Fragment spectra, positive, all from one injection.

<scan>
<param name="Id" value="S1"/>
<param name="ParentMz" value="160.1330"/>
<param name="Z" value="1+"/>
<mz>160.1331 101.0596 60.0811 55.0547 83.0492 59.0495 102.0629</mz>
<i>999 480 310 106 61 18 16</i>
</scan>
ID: Ion formula C8H18NO2+; adduct and structure open. Retention time: 15 s.
Peaks:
- 160.1331: C8H18NO2+ (precursor)
- 101.0596: C5H9O2+
- 83.0492: C5H7O+
- 60.0811: C3H10N+
- 55.0547: C4H7+

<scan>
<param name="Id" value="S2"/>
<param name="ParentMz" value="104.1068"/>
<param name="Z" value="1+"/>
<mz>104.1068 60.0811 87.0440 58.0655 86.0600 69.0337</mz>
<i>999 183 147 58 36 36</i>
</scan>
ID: [M]+ of C5H14NO: Choline, C[N+](C)(C)CCO. Retention time: 17 s.
Peaks:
- 104.1068: C5H14NO+ (precursor)
- 60.0811: C3H10N+ protonated trimethylamine
- 58.0655: C3H8N+ dimethyliminium
Possible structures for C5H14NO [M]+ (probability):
- Choline, C[N+](C)(C)CCO, p=0.96
- something else, p=0.04

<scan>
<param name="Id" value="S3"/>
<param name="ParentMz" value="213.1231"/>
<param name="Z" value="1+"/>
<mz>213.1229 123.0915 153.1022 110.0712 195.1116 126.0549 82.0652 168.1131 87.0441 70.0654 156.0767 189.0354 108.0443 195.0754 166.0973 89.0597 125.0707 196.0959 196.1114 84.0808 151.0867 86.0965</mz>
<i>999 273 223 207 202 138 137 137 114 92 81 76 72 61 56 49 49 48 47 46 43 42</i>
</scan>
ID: Ion formula C10H17N2O3+; adduct and structure open. Retention time: 20 s.
Peaks:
- 213.1229: C10H17N2O3+ (precursor)
- 196.0959: C10H14NO3+
- 153.1022: C8H13N2O+
- 151.0867: C8H11N2O+
- 126.0549: C6H8NO2+
- 125.0707: C6H9N2O+
- 123.0915: C7H11N2+
- 108.0443: C6H6NO+
- 89.0597: C4H9O2+
- 87.0441: C4H7O2+
- 86.0965: C5H12N+
- 84.0808: C5H10N+
- 82.0652: C5H8N+
- 70.0654: C4H8N+

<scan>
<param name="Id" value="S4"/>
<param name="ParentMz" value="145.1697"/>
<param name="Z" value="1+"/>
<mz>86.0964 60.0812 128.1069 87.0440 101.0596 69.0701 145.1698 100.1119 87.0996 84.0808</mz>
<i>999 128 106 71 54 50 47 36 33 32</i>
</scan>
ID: Ion formula C8H21N2+; adduct and structure open. Retention time: 21 s.
Peaks:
- 145.1698: C8H21N2+ (precursor)
- 86.0964: C5H12N+
- 69.0701: C5H9+
- 60.0812: C3H10N+
Possible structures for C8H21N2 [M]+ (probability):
- C[N+](C)(C)CCCCCN, p=0.45
- something else, p=0.55

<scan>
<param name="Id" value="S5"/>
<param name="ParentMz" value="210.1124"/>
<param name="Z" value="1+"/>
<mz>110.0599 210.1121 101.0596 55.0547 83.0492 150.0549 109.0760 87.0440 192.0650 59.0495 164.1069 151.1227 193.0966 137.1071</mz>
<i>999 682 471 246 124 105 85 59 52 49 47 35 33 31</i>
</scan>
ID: Ion formula C11H16NO3+; adduct and structure open. Retention time: 21 s.
Peaks:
- 210.1121: C11H16NO3+ (precursor)
- 164.1069: C10H14NO+
- 150.0549: C8H8NO2+
- 110.0599: C6H8NO+
- 101.0596: C5H9O2+
- 87.0440: C4H7O2+
- 83.0492: C5H7O+
- 59.0495: C3H7O+
- 55.0547: C4H7+

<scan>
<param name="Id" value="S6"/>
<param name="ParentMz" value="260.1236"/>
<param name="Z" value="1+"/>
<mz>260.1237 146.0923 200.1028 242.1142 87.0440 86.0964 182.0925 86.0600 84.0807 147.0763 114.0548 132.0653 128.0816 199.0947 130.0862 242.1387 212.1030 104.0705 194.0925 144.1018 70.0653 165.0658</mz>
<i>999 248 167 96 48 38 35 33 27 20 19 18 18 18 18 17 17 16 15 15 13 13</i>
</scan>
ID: Ion formula C10H18N3O5+; adduct and structure open. Retention time: 22 s.
Peaks:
- 260.1237: C10H18N3O5+ (precursor)
- 242.1142: C10H16N3O4+
- 212.1030: C9H14N3O3+
- 200.1028: C8H14N3O3+
- 194.0925: C9H12N3O2+
- 182.0925: C8H12N3O2+
- 165.0658: C8H9N2O2+
- 147.0763: C5H11N2O3+
- 146.0923: C5H12N3O2+
- 144.1018: C7H14NO2+
- 132.0653: C5H10NO3+
- 130.0862: C6H12NO2+
- 128.0816: C5H10N3O+
- 114.0548: C5H8NO2+
- 104.0705: C4H10NO2+
- 87.0440: C4H7O2+
- 86.0964: C5H12N+
- 86.0600: C4H8NO+
- 84.0807: C5H10N+
- 70.0653: C4H8N+

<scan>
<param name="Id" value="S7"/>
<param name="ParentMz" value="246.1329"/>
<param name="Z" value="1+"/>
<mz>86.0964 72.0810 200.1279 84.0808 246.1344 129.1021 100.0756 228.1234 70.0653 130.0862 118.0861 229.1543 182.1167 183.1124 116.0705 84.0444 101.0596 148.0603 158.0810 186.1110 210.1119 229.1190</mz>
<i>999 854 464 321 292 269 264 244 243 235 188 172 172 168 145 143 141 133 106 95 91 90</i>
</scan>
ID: Likely formula C11H19NO5 ([M+H]+, ion C11H20NO5+). Retention time: 23 s.
Peaks:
- 246.1344: C11H20NO5+ (precursor)
- 228.1234: C11H18NO4+
- 210.1119: C11H16NO3+
- 200.1279: C10H18NO3+
- 182.1167: C10H16NO2+
- 158.0810: C7H12NO3+
- 148.0603: C5H10NO4+
- 130.0862: C6H12NO2+
- 118.0861: C5H12NO2+
- 116.0705: C5H10NO2+
- 101.0596: C5H9O2+
- 100.0756: C5H10NO+
- 86.0964: C5H12N+
- 84.0808: C5H10N+
- 84.0444: C4H6NO+
- 72.0810: C4H10N+
- 70.0653: C4H8N+

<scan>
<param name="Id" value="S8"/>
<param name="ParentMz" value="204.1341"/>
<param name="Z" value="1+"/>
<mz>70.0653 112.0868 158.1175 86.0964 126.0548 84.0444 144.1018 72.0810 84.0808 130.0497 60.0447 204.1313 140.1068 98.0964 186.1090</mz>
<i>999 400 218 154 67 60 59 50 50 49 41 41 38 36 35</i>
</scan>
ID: Ion formula C8H18N3O3+; adduct and structure open. Retention time: 24 s.
Peaks:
- 144.1018: C7H14NO2+
- 130.0497: C5H8NO3+
- 126.0548: C6H8NO2+
- 112.0868: C5H10N3+
- 86.0964: C5H12N+
- 84.0808: C5H10N+
- 84.0444: C4H6NO+
- 72.0810: C4H10N+
- 70.0653: C4H8N+
- 60.0447: C2H6NO+

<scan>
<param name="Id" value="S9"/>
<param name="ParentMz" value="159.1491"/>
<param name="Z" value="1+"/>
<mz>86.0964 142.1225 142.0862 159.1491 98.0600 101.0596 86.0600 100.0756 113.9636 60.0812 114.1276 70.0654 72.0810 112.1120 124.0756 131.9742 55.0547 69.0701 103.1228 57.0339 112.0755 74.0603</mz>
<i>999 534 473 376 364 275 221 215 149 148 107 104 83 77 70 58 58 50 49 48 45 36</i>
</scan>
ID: Likely formula C8H18N2O ([M+H]+, ion C8H19N2O+). Retention time: 25 s.
Peaks:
- 159.1491: C8H19N2O+ (precursor)
- 142.1225: C8H16NO+
- 114.1276: C7H16N+
- 112.1120: C7H14N+
- 103.1228: C5H15N2+
- 100.0756: C5H10NO+
- 86.0964: C5H12N+
- 86.0600: C4H8NO+
- 72.0810: C4H10N+
- 70.0654: C4H8N+
- 69.0701: C5H9+
- 60.0812: C3H10N+
- 57.0339: C3H5O+
- 55.0547: C4H7+
Possible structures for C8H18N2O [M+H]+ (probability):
- C3:0 Cadaverine, CCC(=O)NCCCCCN, p=0.22
- something else, p=0.78

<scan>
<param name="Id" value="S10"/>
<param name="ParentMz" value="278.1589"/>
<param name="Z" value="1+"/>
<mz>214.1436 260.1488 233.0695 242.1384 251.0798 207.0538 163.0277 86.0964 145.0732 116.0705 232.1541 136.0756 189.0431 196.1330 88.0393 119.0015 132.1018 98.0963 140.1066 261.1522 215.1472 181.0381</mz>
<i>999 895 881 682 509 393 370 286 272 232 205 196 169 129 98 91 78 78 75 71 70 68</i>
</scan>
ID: Likely formula C12H23NO6 ([M+H]+, ion C12H24NO6+). Retention time: 28 s.
Peaks:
- 260.1488: C12H22NO5+
- 242.1384: C12H20NO4+
- 232.1541: C11H22NO4+
- 214.1436: C11H20NO3+
- 196.1330: C11H18NO2+
- 140.1066: C8H14NO+
- 136.0756: C8H10NO+
- 132.1018: C6H14NO2+
- 116.0705: C5H10NO2+
- 98.0963: C6H12N+
- 88.0393: C3H6NO2+
- 86.0964: C5H12N+

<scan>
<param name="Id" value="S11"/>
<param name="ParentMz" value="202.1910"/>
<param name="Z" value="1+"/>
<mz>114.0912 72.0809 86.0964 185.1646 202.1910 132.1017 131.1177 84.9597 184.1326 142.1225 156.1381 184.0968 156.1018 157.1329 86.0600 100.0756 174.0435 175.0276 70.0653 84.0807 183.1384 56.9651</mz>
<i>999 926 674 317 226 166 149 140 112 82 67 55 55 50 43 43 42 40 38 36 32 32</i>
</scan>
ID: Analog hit: N1-Acetylspermidine | CC(=O)NCCCNCCCCN | [M+H]+ | delta +14.0157 | +CH2. (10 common, 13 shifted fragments) So [M+H]+ of C10H23N3O. Treat the relationship as a lead only. Retention time: 28 s.
Peaks:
- 202.1910: C10H24N3O+ (precursor)
- 185.1646: C10H21N2O+
- 157.1329: C8H17N2O+
- 156.1381: C9H18NO+
- 142.1225: C8H16NO+
- 131.1177: C6H15N2O+
- 114.0912: C6H12NO+
- 100.0756: C5H10NO+
- 86.0964: C5H12N+
- 86.0600: C4H8NO+
- 84.0807: C5H10N+
- 72.0809: C4H10N+
- 70.0653: C4H8N+

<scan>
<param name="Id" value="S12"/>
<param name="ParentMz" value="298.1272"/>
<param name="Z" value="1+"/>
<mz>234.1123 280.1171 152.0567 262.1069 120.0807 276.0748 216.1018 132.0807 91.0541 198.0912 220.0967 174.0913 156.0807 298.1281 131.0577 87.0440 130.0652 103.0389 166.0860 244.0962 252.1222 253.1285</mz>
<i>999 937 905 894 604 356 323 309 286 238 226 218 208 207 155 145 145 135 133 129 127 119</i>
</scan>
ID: Likely formula C14H19NO6 ([M+H]+, ion C14H20NO6+). Class: Carboxylic acids and derivatives. Retention time: 29 s.
Peaks:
- 298.1281: C14H20NO6+ (precursor)
- 280.1171: C14H18NO5+
- 262.1069: C14H16NO4+
- 252.1222: C13H18NO4+
- 244.0962: C14H14NO3+
- 234.1123: C13H16NO3+
- 220.0967: C12H14NO3+
- 216.1018: C13H14NO2+
- 198.0912: C13H12NO+
- 174.0913: C11H12NO+
- 166.0860: C9H12NO2+
- 156.0807: C11H10N+
- 132.0807: C9H10N+
- 130.0652: C9H8N+
- 120.0807: C8H10N+
- 103.0389: C4H7O3+
- 91.0541: C7H7+
- 87.0440: C4H7O2+
Possible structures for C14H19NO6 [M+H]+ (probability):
- O=C(O)C(Cc1ccccc1)NCC1(O)OCC(O)C1O, p=0.24
- O=C(O)C(Cc1ccccc1)NCC(=O)C(O)C(O)CO, p=0.19
- something else, p=0.57

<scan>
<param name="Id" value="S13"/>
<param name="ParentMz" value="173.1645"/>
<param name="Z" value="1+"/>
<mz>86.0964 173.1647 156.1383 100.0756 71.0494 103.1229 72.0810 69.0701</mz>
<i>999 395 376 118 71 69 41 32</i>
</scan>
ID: Likely formula C9H20N2O ([M+H]+, ion C9H21N2O+). Retention time: 29 s.
Peaks:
- 173.1647: C9H21N2O+ (precursor)
- 156.1383: C9H18NO+
- 103.1229: C5H15N2+
- 100.0756: C5H10NO+
- 86.0964: C5H12N+
- 72.0810: C4H10N+
- 71.0494: C4H7O+
Possible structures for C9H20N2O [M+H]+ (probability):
- N-(5-aminopentyl)butanamide, CCCC(=O)NCCCCCN (in silico), p=0.11
- N-(5-aminopentyl)-2-methylpropanamide, CC(C)C(=O)NCCCCCN, p=0.05
- something else, p=0.84

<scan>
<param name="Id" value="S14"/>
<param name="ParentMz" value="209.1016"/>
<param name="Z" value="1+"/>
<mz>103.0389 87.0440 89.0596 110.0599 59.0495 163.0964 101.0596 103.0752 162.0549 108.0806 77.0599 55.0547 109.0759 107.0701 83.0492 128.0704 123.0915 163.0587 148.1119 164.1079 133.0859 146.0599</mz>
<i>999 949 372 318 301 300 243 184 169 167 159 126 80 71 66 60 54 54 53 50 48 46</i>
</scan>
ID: Ion formula C8H17O6+; adduct and structure open. Retention time: 30 s.
Peaks:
- 163.0964: C7H15O4+
- 107.0701: C4H11O3+
- 103.0752: C5H11O2+
- 103.0389: C4H7O3+
- 101.0596: C5H9O2+
- 89.0596: C4H9O2+
- 87.0440: C4H7O2+
- 83.0492: C5H7O+
- 77.0599: C3H9O2+
- 59.0495: C3H7O+
- 55.0547: C4H7+

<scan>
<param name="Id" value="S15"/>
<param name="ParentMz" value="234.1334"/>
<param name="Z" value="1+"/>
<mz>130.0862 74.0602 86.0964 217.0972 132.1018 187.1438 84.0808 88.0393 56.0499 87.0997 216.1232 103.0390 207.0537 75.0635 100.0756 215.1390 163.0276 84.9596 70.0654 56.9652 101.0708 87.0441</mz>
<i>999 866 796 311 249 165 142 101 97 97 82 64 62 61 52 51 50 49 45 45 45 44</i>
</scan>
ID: Likely formula C10H19NO5 ([M+H]+, ion C10H20NO5+). Class: Carboxylic acids and derivatives. Retention time: 31 s.
Peaks:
- 216.1232: C10H18NO4+
- 132.1018: C6H14NO2+
- 130.0862: C6H12NO2+
- 103.0390: C4H7O3+
- 100.0756: C5H10NO+
- 88.0393: C3H6NO2+
- 87.0441: C4H7O2+
- 86.0964: C5H12N+
- 84.0808: C5H10N+
- 74.0602: C3H8NO+
- 70.0654: C4H8N+
- 56.0499: C3H6N+

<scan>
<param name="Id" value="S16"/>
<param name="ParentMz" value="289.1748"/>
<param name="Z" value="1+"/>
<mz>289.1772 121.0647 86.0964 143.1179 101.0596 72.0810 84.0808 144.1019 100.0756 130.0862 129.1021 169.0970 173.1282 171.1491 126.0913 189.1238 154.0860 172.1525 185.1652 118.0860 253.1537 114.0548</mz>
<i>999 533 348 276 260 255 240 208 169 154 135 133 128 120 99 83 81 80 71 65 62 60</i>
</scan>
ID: Best ion formula, uncertain: C13H25N2O5+. Retention time: 32 s.
Peaks:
- 289.1772: C13H25N2O5+ (precursor)
- 253.1537: C13H21N2O3+
- 189.1238: C8H17N2O3+
- 185.1652: C10H21N2O+
- 173.1282: C8H17N2O2+
- 171.1491: C9H19N2O+
- 169.0970: C8H13N2O2+
- 154.0860: C8H12NO2+
- 144.1019: C7H14NO2+
- 143.1179: C7H15N2O+
- 130.0862: C6H12NO2+
- 129.1021: C6H13N2O+
- 126.0913: C7H12NO+
- 121.0647: C8H9O+
- 118.0860: C5H12NO2+
- 114.0548: C5H8NO2+
- 101.0596: C5H9O2+
- 100.0756: C5H10NO+
- 86.0964: C5H12N+
- 84.0808: C5H10N+
- 72.0810: C4H10N+
Possible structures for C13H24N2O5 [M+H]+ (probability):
- CC(=O)NCCCCC(NC(=O)OC(C)(C)C)C(=O)O, p=0.05
- CC(=O)NC(CCCCNC(=O)OC(C)(C)C)C(=O)O, p=0.04
- CCC(O)CC(=O)NC(C)C(=O)NC(C(=O)O)C(C)C (in silico), p=0.04
- something else, p=0.87

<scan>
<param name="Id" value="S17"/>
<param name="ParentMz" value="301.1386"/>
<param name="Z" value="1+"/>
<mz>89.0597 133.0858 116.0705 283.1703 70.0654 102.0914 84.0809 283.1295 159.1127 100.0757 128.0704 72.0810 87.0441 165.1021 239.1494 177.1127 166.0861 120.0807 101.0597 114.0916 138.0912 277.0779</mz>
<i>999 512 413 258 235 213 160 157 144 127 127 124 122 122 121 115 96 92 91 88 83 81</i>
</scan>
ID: Likely formula C13H20N2O6 ([M+H]+, ion C13H21N2O6+). Retention time: 32 s.
Peaks:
- 283.1295: C13H19N2O5+
- 177.1127: C8H17O4+
- 166.0861: C9H12NO2+
- 165.1021: C9H13N2O+
- 159.1127: C7H15N2O2+
- 138.0912: C8H12NO+
- 128.0704: C6H10NO2+
- 120.0807: C8H10N+
- 116.0705: C5H10NO2+
- 114.0916: C6H12NO+
- 102.0914: C5H12NO+
- 101.0597: C5H9O2+
- 100.0757: C5H10NO+
- 89.0597: C4H9O2+
- 87.0441: C4H7O2+
- 84.0809: C5H10N+
- 72.0810: C4H10N+
- 70.0654: C4H8N+

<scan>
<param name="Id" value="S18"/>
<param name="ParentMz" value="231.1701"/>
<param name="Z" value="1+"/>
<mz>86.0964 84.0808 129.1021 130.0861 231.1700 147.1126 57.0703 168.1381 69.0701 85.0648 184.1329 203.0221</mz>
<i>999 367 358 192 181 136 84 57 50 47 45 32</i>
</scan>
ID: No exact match. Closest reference: Lysyl-Isoleucine, CCC(C)C(NC(=O)C(N)CCCCN)C(=O)O ([M+H]+ 260.1969), shifted by -29.0265 (-CH3N). (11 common, 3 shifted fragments) Likely C11H22N2O3, observed as [M+H]+. The formula is firmer than the structure. Retention time: 36 s.
Peaks:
- 231.1700: C11H23N2O3+ (precursor)
- 168.1381: C10H18NO+
- 147.1126: C6H15N2O2+
- 130.0861: C6H12NO2+
- 129.1021: C6H13N2O+
- 86.0964: C5H12N+
- 84.0808: C5H10N+
- 69.0701: C5H9+
- 57.0703: C4H9+

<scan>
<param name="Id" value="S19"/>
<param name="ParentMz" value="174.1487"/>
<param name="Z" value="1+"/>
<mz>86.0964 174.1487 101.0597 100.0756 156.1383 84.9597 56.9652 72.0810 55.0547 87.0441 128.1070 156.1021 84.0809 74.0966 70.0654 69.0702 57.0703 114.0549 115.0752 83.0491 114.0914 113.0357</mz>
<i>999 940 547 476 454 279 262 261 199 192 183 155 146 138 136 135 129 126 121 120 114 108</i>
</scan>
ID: Likely formula C9H19NO2 ([M+H]+, ion C9H20NO2+). Retention time: 36 s.
Peaks:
- 174.1487: C9H20NO2+ (precursor)
- 156.1383: C9H18NO+
- 128.1070: C7H14NO+
- 115.0752: C6H11O2+
- 114.0914: C6H12NO+
- 101.0597: C5H9O2+
- 100.0756: C5H10NO+
- 87.0441: C4H7O2+
- 86.0964: C5H12N+
- 84.0809: C5H10N+
- 83.0491: C5H7O+
- 74.0966: C4H12N+
- 72.0810: C4H10N+
- 70.0654: C4H8N+
- 69.0702: C5H9+
- 57.0703: C4H9+
- 55.0547: C4H7+

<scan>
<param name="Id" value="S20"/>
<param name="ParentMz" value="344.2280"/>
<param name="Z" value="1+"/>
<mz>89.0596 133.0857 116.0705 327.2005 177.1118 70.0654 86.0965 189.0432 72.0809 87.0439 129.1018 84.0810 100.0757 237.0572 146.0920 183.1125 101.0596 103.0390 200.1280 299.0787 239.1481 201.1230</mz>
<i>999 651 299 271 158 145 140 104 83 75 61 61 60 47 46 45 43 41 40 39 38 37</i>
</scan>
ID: Ion formula C14H34NO8+; adduct and structure open. Retention time: 36 s.
Peaks:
- 327.2005: C14H31O8+
- 177.1118: C8H17O4+
- 103.0390: C4H7O3+
- 101.0596: C5H9O2+
- 89.0596: C4H9O2+
- 87.0439: C4H7O2+

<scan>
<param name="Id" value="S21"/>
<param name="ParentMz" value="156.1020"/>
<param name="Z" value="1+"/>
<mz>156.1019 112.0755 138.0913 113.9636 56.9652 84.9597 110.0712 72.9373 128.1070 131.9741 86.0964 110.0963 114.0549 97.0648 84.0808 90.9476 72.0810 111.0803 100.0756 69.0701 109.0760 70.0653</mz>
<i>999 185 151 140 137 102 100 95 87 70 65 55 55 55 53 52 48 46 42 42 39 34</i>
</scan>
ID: Ion formula C8H14NO2+; adduct and structure open. Retention time: 38 s.
Peaks:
- 156.1019: C8H14NO2+ (precursor)
- 138.0913: C8H12NO+
- 128.1070: C7H14NO+
- 114.0549: C5H8NO2+
- 112.0755: C6H10NO+
- 111.0803: C7H11O+
- 110.0963: C7H12N+
- 100.0756: C5H10NO+
- 97.0648: C6H9O+
- 86.0964: C5H12N+
- 84.0808: C5H10N+
- 72.0810: C4H10N+
- 70.0653: C4H8N+
- 69.0701: C5H9+

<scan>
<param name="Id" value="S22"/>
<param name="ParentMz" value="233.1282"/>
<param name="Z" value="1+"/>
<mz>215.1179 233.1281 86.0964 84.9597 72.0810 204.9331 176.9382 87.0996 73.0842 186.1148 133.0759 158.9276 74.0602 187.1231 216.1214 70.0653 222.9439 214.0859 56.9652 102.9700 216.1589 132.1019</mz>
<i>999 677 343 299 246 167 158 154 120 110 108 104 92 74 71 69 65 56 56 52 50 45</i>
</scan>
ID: Ion formula C13H17N2O2+; adduct and structure open. Retention time: 52 s.
Peaks:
- 233.1281: C13H17N2O2+ (precursor)
- 215.1179: C13H15N2O+
- 187.1231: C12H15N2+
- 186.1148: C12H14N2+•
- 86.0964: C5H12N+
- 74.0602: C3H8NO+
- 72.0810: C4H10N+
- 70.0653: C4H8N+

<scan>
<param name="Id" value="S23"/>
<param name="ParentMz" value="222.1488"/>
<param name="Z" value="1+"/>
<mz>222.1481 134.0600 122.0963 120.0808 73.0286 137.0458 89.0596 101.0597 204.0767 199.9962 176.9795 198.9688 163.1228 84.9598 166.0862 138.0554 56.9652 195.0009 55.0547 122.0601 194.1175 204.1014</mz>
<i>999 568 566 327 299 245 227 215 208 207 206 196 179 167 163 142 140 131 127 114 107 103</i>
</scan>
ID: Ion formula C13H20NO2+; adduct and structure open. Retention time: 53 s.
Peaks:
- 222.1481: C13H20NO2+ (precursor)
- 194.1175: C11H16NO2+
- 166.0862: C9H12NO2+
- 138.0554: C7H8NO2+
- 134.0600: C8H8NO+
- 122.0963: C8H12N+
- 122.0601: C7H8NO+
- 120.0808: C8H10N+
- 101.0597: C5H9O2+
- 73.0286: C3H5O2+
- 55.0547: C4H7+

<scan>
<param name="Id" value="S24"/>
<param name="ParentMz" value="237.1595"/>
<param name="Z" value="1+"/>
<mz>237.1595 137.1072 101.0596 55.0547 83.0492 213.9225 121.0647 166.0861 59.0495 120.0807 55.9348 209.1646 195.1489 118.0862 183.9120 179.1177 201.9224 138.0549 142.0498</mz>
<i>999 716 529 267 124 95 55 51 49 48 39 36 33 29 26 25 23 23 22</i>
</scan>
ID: Ion formula C13H21N2O2+; adduct and structure open. Retention time: 54 s.
Peaks:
- 237.1595: C13H21N2O2+ (precursor)
- 209.1646: C12H21N2O+
- 195.1489: C11H19N2O+
- 166.0861: C9H12NO2+
- 137.1072: C8H13N2+
- 121.0647: C8H9O+
- 120.0807: C8H10N+
- 118.0862: C5H12NO2+
- 101.0596: C5H9O2+
- 83.0492: C5H7O+
- 59.0495: C3H7O+
- 55.0547: C4H7+

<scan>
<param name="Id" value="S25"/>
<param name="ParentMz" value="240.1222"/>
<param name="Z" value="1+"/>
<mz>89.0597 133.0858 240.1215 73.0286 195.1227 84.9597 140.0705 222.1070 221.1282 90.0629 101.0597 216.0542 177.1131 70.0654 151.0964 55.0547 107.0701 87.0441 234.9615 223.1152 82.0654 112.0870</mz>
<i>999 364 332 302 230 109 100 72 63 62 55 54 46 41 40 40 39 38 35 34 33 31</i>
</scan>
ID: Ion formula C12H18NO4+; adduct and structure open. This ion alone may not settle the call. Retention time: 55 s.
Peaks:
- 240.1215: C12H18NO4+ (precursor)
- 151.0964: C6H15O4+
- 140.0705: C7H10NO2+
- 101.0597: C5H9O2+
- 89.0597: C4H9O2+
- 73.0286: C3H5O2+
- 70.0654: C4H8N+

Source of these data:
Organism or sample type: Homo sapiens
MS platform: Q Exactive
Study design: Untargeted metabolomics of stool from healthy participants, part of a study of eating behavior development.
Material: stool
Clinical group: healthy
Extract: ethanol-water (9:1)
Method: C18 RP-UHPLC, Q Exactive, positive mode
Title: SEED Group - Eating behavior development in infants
